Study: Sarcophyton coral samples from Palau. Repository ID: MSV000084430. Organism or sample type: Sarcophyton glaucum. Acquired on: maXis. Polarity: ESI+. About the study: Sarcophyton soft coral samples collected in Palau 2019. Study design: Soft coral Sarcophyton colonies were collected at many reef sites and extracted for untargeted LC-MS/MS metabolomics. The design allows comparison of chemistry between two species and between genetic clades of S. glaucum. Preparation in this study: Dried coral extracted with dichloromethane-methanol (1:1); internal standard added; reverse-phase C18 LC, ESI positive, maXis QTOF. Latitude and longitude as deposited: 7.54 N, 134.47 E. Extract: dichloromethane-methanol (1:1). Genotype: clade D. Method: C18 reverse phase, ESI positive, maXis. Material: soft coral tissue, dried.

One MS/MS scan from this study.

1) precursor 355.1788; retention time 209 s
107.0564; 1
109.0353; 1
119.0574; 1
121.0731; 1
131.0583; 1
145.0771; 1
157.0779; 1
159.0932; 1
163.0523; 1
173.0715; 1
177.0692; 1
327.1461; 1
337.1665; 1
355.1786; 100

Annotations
1 (355.1788): Precursor ion composition C17H28N2O4P+; no structure assigned.
Peak formulas, by exact mass: 355.1786 = precursor | 337.1665 = C17H26N2O3P+ | 327.1461 = C15H24N2O4P+ | 177.0692 = C14H9+ | 173.0715 = C10H9N2O+ | 163.0523 = C6H12O3P+
